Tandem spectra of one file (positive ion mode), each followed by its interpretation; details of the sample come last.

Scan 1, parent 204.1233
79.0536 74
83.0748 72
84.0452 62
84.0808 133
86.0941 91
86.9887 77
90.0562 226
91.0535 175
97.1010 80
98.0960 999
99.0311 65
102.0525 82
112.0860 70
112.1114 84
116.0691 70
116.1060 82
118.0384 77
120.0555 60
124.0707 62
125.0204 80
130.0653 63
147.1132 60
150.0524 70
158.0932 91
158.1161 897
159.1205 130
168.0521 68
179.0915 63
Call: Assigned ions: 112.1114 C7H14N+, 98.0960 C6H12N+, 91.0535 C7H7+, 84.0808 C5H10N+. The ion is C9H18NO4+. Likely class: Carboxylic acids and derivatives. It comes off at 63 s.

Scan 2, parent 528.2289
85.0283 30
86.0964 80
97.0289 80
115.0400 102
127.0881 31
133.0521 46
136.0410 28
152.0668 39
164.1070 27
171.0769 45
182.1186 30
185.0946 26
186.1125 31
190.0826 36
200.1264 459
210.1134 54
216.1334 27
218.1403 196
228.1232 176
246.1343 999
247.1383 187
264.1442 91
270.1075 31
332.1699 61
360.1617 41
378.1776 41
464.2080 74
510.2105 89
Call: Peaks explained: 332.1699 C15H26NO7+, 264.1442 C11H22NO6+, 246.1343 C11H20NO5+, 228.1232 C11H18NO4+, 97.0289 C5H5O2+, 86.0964 C5H12N+. The ion is C21H38NO14+. It comes off at 57 s.

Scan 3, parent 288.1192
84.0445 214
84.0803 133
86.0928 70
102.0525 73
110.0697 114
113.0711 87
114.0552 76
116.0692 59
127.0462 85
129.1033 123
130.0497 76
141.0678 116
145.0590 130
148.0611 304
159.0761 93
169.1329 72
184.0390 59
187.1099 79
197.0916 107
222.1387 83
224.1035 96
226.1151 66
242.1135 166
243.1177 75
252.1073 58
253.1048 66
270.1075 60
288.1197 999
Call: Main product ions: 148.0611 C5H10NO4+, 84.0445 C4H6NO+. The ion is C11H18N3O6+. It comes off at 57 s.
Chance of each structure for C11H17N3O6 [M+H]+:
  O=NN1CCC(C(=O)NC(CCC(=O)O)C(=O)O)CC1 (in silico), p=9%
  CC(=O)CC(=O)NCC(=O)NC(CCC(N)=O)C(=O)O, p=5%
  something else, p=86%

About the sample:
Source: Gardnerella vaginalis
Acquired on: maXis
Run details: time: 72 h anaerobic incubation; material: bacterial culture; medium: fecal culture medium with bile salts; strain: Gardnerella vaginalis JCP8151B; extract: methanol; method: polar C18 reverse phase, positive ESI, maXis Q-ToF
Title: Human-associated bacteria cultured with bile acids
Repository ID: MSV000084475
